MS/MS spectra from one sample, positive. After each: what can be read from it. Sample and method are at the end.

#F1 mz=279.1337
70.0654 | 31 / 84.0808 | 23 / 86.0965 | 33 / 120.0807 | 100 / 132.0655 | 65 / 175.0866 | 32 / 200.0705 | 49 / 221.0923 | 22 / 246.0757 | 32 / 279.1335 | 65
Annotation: Ion C14H19N2O4+, likely [M+H]+ of C14H18N2O4; structure open. Estimated probability 0.80. Retention 0.8 min.
Structure candidates for C14H18N2O4 [M+H]+, most likely first: NC(Cc1ccccc1)C(=O)N1CC(O)CC1C(=O)O 0.39; something else 0.61
Annotated peaks: 70.0654 C4H8N+; 84.0808 C5H10N+ loss of C9H9NO4; 86.0965 C5H12N+ loss of C9H7NO4; 120.0807 C8H10N+ loss of C6H9NO4; 132.0655 C5H10NO3+ loss of C9H9NO; 175.0866 C10H11N2O+ loss of C4H8O3; 200.0705 C12H10NO2+ loss of C2H9NO2; 221.0923 C11H13N2O3+ loss of C3H6O; 279.1335 C14H19N2O4+ precursor

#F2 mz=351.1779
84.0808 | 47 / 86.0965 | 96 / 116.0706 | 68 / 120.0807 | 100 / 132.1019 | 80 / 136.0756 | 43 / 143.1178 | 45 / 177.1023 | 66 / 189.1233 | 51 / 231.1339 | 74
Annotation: Ion C14H27N2O8+, likely [M+H]+ of C14H26N2O8; structure open. Estimated probability 0.95. Retention 1.0 min.
Annotated peaks: 84.0808 C5H10N+; 86.0965 C5H12N+; 116.0706 C5H10NO2+; 120.0807 C8H10N+; 132.1019 C6H14NO2+; 136.0756 C8H10NO+; 143.1178 C7H15N2O+; 177.1023 C10H13N2O+ loss of C4H14O7; 189.1233 C8H17N2O3+ loss of C6H10O5; 231.1339 C10H19N2O4+ loss of C4H8O4

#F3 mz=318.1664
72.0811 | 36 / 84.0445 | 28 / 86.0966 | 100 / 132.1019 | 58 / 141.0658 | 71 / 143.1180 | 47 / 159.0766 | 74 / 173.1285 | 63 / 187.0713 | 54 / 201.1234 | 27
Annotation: Ion C13H24N3O6+, likely [M+H]+ of C13H23N3O6; structure open. Estimated probability 0.96. Retention 0.9 min.
Structure candidates for C13H23N3O6 [M+H]+, most likely first: Glu-Gly-Ile, CCC(C)C(NC(=O)CNC(=O)C(N)CCC(=O)O)C(=O)O 0.09; Glu-Gly-Leu, CC(C)CC(NC(=O)CNC(=O)C(N)CCC(=O)O)C(=O)O 0.04; Gly-Glu-Ile, CCC(C)C(NC(=O)C(CCC(=O)O)NC(=O)CN)C(=O)O 0.04; Gly-Glu-Leu, CC(C)CC(NC(=O)C(CCC(=O)O)NC(=O)CN)C(=O)O 0.03; something else 0.80
Annotated peaks: 72.0811 C4H10N+; 84.0445 C4H6NO+; 86.0966 C5H12N+; 132.1019 C6H14NO2+ loss of C7H10N2O4; 141.0658 C6H9N2O2+ loss of C7H15NO4; 143.1180 C7H15N2O+ loss of C6H9NO5; 159.0766 C6H11N2O3+ loss of C7H13NO3; 173.1285 C8H17N2O2+ loss of C5H7NO4; 187.0713 C7H11N2O4+ loss of C6H13NO2; 201.1234 C9H17N2O3+ loss of C4H7NO3

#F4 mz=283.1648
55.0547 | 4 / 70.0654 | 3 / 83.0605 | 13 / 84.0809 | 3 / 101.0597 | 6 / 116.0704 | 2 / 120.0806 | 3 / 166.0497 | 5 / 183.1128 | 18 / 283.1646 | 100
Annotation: Tentative composition C14H23N2O4+. Estimated probability 0.74. Retention 1.1 min.
Annotated peaks: 55.0547 C4H7+; 70.0654 C4H8N+; 83.0605 C4H7N2+; 84.0809 C5H10N+ loss of C9H13NO4; 101.0597 C5H9O2+ loss of C9H14N2O2; 116.0704 C5H10NO2+ loss of C9H13NO2; 120.0806 C8H10N+ loss of C6H13NO4; 166.0497 C8H8NO3+ loss of C6H15NO; 183.1128 C9H15N2O2+ loss of C5H8O2; 283.1646 C14H23N2O4+ precursor

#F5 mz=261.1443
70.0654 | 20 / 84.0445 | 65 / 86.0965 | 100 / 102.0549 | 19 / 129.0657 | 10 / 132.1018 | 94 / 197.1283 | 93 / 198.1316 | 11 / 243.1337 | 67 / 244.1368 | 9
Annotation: Ion C11H21N2O5+, likely [M+H]+ of C11H20N2O5; structure open. Estimated probability 0.98. Retention 0.7 min.
Structure candidates for C11H20N2O5 [M+H]+, most likely first: glutamylisoleucine, CCC(C)C(NC(=O)C(N)CCC(=O)O)C(=O)O 0.43; Glu-Leu, CC(C)CC(NC(=O)C(N)CCC(=O)O)C(=O)O 0.03; gamma-Glu-Ile, CCC(C)C(NC(=O)CCC(N)C(=O)O)C(=O)O 0.03; something else 0.51
Annotated peaks: 70.0654 C4H8N+ loss of C7H13NO5; 84.0445 C4H6NO+ loss of C7H15NO4; 86.0965 C5H12N+ loss of C6H9NO5; 102.0549 C4H8NO2+ loss of C7H13NO3; 129.0657 C5H9N2O2+ loss of C6H12O3; 132.1018 C6H14NO2+ loss of C5H7NO3; 197.1283 C10H17N2O2+ loss of CH2O2 + H2O; 243.1337 C11H19N2O4+ loss of H2O

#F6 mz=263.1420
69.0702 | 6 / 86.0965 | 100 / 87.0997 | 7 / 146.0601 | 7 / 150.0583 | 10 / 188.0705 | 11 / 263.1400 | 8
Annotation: [M+H]+, C11H22N2O3S, CCC(C)C(N)C(=O)NC(CCSC)C(=O)O, H-Ile-Met-OH [level 2] The isomer Leu-met (CSCCC(NC(=O)C(N)CC(C)C)C(=O)O) fits about as well. Retention 1.1 min.
Annotated peaks: 69.0702 C5H9+ loss of C6H14N2O3S; 86.0965 C5H12N+ loss of C6H11NO3S; 150.0583 C5H12NO2S+ loss of C6H11NO; 263.1400 C11H23N2O3S+ precursor

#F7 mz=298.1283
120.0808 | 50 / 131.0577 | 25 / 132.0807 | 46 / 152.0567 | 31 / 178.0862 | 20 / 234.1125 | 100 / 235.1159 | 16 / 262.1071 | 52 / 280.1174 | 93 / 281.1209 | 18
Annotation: Ion C14H20NO6+, likely [M+H]+ of C14H19NO6; structure open. Class: Carboxylic acids and derivatives. Estimated probability 0.96. Retention 0.5 min.
Structure candidates for C14H19NO6 [M+H]+, most likely first: O=C(O)C(Cc1ccccc1)NCC1(O)OCC(O)C1O 0.24; O=C(O)C(Cc1ccccc1)NCC(=O)C(O)C(O)CO 0.19; something else 0.57
Annotated peaks: 120.0808 C8H10N+ loss of C6H10O6; 132.0807 C9H10N+ loss of C5H10O6; 178.0862 C10H12NO2+ loss of C4H8O4; 234.1125 C13H16NO3+ loss of CH2O2 + H2O; 262.1071 C14H16NO4+ loss of 2 H2O; 280.1174 C14H18NO5+ loss of H2O

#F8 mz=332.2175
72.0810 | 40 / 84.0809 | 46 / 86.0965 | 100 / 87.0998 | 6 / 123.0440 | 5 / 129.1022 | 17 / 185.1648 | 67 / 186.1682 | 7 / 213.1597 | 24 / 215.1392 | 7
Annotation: Ion C15H30N3O5+, likely [M+H]+ of C15H29N3O5; structure open. Estimated probability 0.97. Retention 0.7 min.
Structure candidates for C15H29N3O5 [M+H]+, most likely first: Leu-Val-Thr, CC(C)CC(N)C(=O)NC(C(=O)NC(C(=O)O)C(C)O)C(C)C 0.09; Ile-Val-Thr, CCC(C)C(N)C(=O)NC(C(=O)NC(C(=O)O)C(C)O)C(C)C 0.03; something else 0.88
Annotated peaks: 72.0810 C4H10N+; 84.0809 C5H10N+; 86.0965 C5H12N+; 123.0440 C7H7O2+; 129.1022 C6H13N2O+; 185.1648 C10H21N2O+ loss of C5H9NO4; 213.1597 C11H21N2O2+ loss of C4H9NO3; 215.1392 C10H19N2O3+ loss of C5H11NO2

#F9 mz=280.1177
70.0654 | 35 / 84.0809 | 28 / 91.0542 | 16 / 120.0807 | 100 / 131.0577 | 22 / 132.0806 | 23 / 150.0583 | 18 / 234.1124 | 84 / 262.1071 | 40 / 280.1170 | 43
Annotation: The ion is C14H18NO5+. May be an in-source fragment. Estimated probability 0.99. Retention 0.5 min.
Annotated peaks: 70.0654 C4H8N+; 84.0809 C5H10N+ loss of C9H8O5; 91.0542 C7H7+ loss of C7H11NO5; 120.0807 C8H10N+ loss of C6H8O5; 132.0806 C9H10N+ loss of C5H8O5; 234.1124 C13H16NO3+ loss of CH2O2; 262.1071 C14H16NO4+ loss of H2O; 280.1170 C14H18NO5+ precursor

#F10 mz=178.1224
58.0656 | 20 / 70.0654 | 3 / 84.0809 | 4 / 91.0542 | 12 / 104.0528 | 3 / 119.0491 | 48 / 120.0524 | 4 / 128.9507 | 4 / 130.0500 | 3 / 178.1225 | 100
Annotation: The ion is C11H16NO+. Estimated probability 1.00. Retention 0.8 min.
Structure candidates for C11H16NO [M]+, most likely first: (3-formylphenyl)methyl-trimethylazanium, C[N+](C)(C)Cc1cccc(C=O)c1 0.34; (2-formylphenyl)methyl-trimethylazanium, C[N+](C)(C)Cc1ccccc1C=O 0.27; trimethyl(phenacyl)azanium, C[N+](C)(C)CC(=O)c1ccccc1 0.16; (4-formylphenyl)methyl-trimethylazanium, C[N+](C)(C)Cc1ccc(C=O)cc1 0.04; something else 0.19
Annotated peaks: 58.0656 C3H8N+ loss of C8H8O; 70.0654 C4H8N+ loss of C7H8O; 84.0809 C5H10N+ loss of C6H6O; 91.0542 C7H7+ loss of C4H9NO; 119.0491 C8H7O+ loss of C3H9N; 178.1225 C11H16NO+ precursor

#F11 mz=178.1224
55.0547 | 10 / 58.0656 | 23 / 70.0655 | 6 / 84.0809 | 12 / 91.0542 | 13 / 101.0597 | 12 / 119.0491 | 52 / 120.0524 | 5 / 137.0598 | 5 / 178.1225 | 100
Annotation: Ion C11H16NO+, likely [M+H]+ of C11H15NO; structure open. Estimated probability 0.92. Retention 0.6 min.
Annotated peaks: 55.0547 C4H7+ loss of C7H9NO; 58.0656 C3H8N+ loss of C8H8O; 70.0655 C4H8N+ loss of C7H8O; 84.0809 C5H10N+ loss of C6H6O; 91.0542 C7H7+ loss of C4H9NO; 119.0491 C8H7O+ loss of C3H9N; 178.1225 C11H16NO+ precursor

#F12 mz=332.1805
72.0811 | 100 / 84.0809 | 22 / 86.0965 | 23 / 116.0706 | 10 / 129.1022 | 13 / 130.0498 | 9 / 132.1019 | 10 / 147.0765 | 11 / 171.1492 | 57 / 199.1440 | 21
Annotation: Ion C14H26N3O6+, likely [M+H]+ of C14H25N3O6; structure open. Estimated probability 1.00. Retention 0.4 min.
Structure candidates for C14H25N3O6 [M+H]+, most likely first: Val-Val-Asp, CC(C)C(N)C(=O)NC(C(=O)NC(CC(=O)O)C(=O)O)C(C)C 0.16; something else 0.84
Annotated peaks: 72.0811 C4H10N+; 84.0809 C5H10N+; 86.0965 C5H12N+; 116.0706 C5H10NO2+; 129.1022 C6H13N2O+; 130.0498 C5H8NO3+; 132.1019 C6H14NO2+; 147.0765 C5H11N2O3+ loss of C9H15NO3; 171.1492 C9H19N2O+ loss of C5H7NO5; 199.1440 C10H19N2O2+ loss of C4H7NO4

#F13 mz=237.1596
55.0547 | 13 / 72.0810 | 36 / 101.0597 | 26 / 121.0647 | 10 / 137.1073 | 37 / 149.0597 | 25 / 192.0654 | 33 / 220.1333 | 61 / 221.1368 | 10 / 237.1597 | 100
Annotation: Ion C13H21N2O2+, likely [M+H]+ of C13H20N2O2; structure open. Estimated probability 0.83. Retention 0.9 min.
Structure candidates for C13H20N2O2 [M+H]+, most likely first: N-(4-aminobutyl)-3-(4-hydroxyphenyl)propanimidic acid, NCCCCNC(=O)CCc1ccc(O)cc1 0.23; N-(4-aminobutyl)-3-(2-hydroxyphenyl)propanamide, NCCCCNC(=O)CCc1ccccc1O 0.12; something else 0.65
Annotated peaks: 55.0547 C4H7+ loss of C9H14N2O2; 72.0810 C4H10N+ loss of C9H11NO2; 101.0597 C5H9O2+ loss of C8H12N2; 121.0647 C8H9O+ loss of C5H12N2O; 137.1073 C8H13N2+ loss of C5H8O2; 149.0597 C9H9O2+ loss of C4H12N2; 220.1333 C13H18NO2+ loss of NH3; 237.1597 C13H21N2O2+ precursor

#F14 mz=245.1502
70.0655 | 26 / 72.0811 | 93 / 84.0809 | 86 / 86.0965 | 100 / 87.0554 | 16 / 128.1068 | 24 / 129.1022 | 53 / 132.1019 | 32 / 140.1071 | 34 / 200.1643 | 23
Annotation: Ion C11H21N2O4+, likely [M+H]+ of C11H20N2O4; structure open. Class: Carboxylic acids and derivatives. Estimated probability 0.96. Retention 0.9 min.
Annotated peaks: 70.0655 C4H8N+ loss of C7H13NO4; 72.0811 C4H10N+ loss of C7H11NO4; 84.0809 C5H10N+ loss of C6H11NO4; 86.0965 C5H12N+ loss of C6H9NO4; 87.0554 C3H7N2O+ loss of C8H14O3; 128.1068 C7H14NO+ loss of C4H7NO3; 129.1022 C6H13N2O+ loss of C5H8O3; 132.1019 C6H14NO2+ loss of C5H7NO2; 140.1071 C8H14NO+ loss of C3H7NO3

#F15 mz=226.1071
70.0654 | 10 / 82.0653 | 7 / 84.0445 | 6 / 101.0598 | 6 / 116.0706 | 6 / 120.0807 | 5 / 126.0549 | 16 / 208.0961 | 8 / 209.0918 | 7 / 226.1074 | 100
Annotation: Ion C11H16NO4+, likely [M+H]+ of C11H15NO4; structure open. Estimated probability 0.72. Retention 0.6 min.
Annotated peaks: 70.0654 C4H8N+ loss of C7H8O4; 82.0653 C5H8N+ loss of C6H8O4; 84.0445 C4H6NO+ loss of C7H10O3; 101.0598 C5H9O2+ loss of C6H7NO2; 116.0706 C5H10NO2+ loss of C6H6O2; 120.0807 C8H10N+ loss of C3H6O4; 126.0549 C6H8NO2+ loss of C5H8O2; 208.0961 C11H14NO3+ loss of H2O; 226.1074 C11H16NO4+ precursor

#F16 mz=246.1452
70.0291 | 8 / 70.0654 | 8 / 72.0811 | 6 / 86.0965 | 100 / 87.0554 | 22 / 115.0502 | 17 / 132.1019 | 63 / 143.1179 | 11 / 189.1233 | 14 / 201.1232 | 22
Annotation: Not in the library, but it fragments like aspartylleucine (CC(C)CC(NC(=O)C(N)CC(=O)O)C(=O)O) offset by -0.9840 = +HN -O. So [M+H]+ of C10H19N3O4. Suggests O replaced by NH (such as acid to amide). The scaffold is a hypothesis. Retention 0.8 min.
Annotated peaks: 70.0291 C3H4NO+ loss of C7H16N2O3; 70.0654 C4H8N+ loss of C6H12N2O4; 72.0811 C4H10N+ loss of C6H10N2O4; 86.0965 C5H12N+ loss of C5H8N2O4; 87.0554 C3H7N2O+ loss of C7H13NO3; 115.0502 C4H7N2O2+ loss of C6H13NO2; 132.1019 C6H14NO2+ loss of C4H6N2O2; 143.1179 C7H15N2O+ loss of C3H5NO3; 189.1233 C8H17N2O3+ loss of C2H3NO; 201.1232 C9H17N2O3+ loss of CH3NO

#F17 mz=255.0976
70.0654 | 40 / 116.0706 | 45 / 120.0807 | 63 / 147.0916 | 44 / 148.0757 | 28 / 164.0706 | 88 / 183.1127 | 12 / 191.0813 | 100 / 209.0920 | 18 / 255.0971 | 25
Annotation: The ion is C11H15N2O5+. Class: Carboxylic acids and derivatives. Estimated probability 0.99. Retention 1.1 min.
Annotated peaks: 70.0654 C4H8N+ loss of C7H7NO5; 116.0706 C5H10NO2+ loss of C6H5NO3; 120.0807 C8H10N+ loss of C3H5NO5; 147.0916 C9H11N2+ loss of C2H4O5; 148.0757 C9H10NO+ loss of C2H5NO4; 164.0706 C9H10NO2+ loss of C2H5NO3; 183.1127 C9H15N2O2+ loss of C2O3; 191.0813 C10H11N2O2+ loss of CH2O2 + H2O; 209.0920 C10H13N2O3+ loss of CH2O2; 255.0971 C11H15N2O5+ precursor

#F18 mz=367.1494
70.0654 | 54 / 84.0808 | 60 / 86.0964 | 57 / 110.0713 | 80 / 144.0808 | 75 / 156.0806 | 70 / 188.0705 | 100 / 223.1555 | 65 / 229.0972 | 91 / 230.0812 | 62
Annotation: Ion C17H23N2O7+, likely [M+H]+ of C17H22N2O7; structure open. Estimated probability 0.95. Retention 1.0 min.
Structure candidates for C17H22N2O7 [M+H]+, most likely first: 1-beta-D-Glucopyranosyl-L-tryptophan, NC(Cc1cn(C2OC(CO)C(O)C(O)C2O)c2ccccc12)C(=O)O 0.09; Tryptophan 2-C-mannoside, NC(Cc1c(C2OC(CO)C(O)C(O)C2O)[nH]c2ccccc12)C(=O)O 0.06; something else 0.85
Annotated peaks: 70.0654 C4H8N+; 84.0808 C5H10N+; 86.0964 C5H12N+; 144.0808 C10H10N+; 156.0806 C11H10N+; 188.0705 C11H10NO2+ loss of C6H13NO5; 223.1555 C13H21NO2+•; 229.0972 C13H13N2O2+ loss of C4H10O5; 230.0812 C13H12NO3+ loss of C4H11NO4

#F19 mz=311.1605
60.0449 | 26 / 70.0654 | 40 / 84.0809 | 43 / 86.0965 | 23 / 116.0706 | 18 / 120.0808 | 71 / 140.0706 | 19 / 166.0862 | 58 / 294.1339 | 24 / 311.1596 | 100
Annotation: Ion C15H23N2O5+, likely [M+H]+ of C15H22N2O5; structure open. Estimated probability 0.72. Retention 1.1 min.
Annotated peaks: 60.0449 C2H6NO+; 70.0654 C4H8N+; 84.0809 C5H10N+; 86.0965 C5H12N+; 116.0706 C5H10NO2+ loss of C10H13NO3; 120.0808 C8H10N+ loss of C7H13NO5; 140.0706 C7H10NO2+ loss of C8H13NO3; 166.0862 C9H12NO2+ loss of C6H11NO3; 294.1339 C15H20NO5+ loss of NH3; 311.1596 C15H23N2O5+ precursor

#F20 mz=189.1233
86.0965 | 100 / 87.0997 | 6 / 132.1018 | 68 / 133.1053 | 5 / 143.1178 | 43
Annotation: Ion C8H17N2O3+, likely [M+H]+ of C8H16N2O3; structure open. Estimated probability 0.97. Retention 0.7 min.
Structure candidates for C8H16N2O3 [M+H]+, most likely first: Gly-Ile, CCC(C)C(NC(=O)CN)C(=O)O 0.16; Gly-Leu, CC(C)CC(NC(=O)CN)C(=O)O 0.12; something else 0.72
Annotated peaks: 86.0965 C5H12N+ loss of C3H5NO3; 132.1018 C6H14NO2+ loss of C2H3NO; 143.1178 C7H15N2O+ loss of CH2O2

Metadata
Organism: Mus musculus
MS platform: Q Exactive
Preparation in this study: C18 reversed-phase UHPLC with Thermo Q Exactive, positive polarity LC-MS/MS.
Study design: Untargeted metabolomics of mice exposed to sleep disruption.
Treatment: sleep disruption (group not specified)
Method: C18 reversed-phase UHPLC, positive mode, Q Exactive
Strain: C57BL/6N
Study: ONR MouseStudy
Tags: Sleep disruption
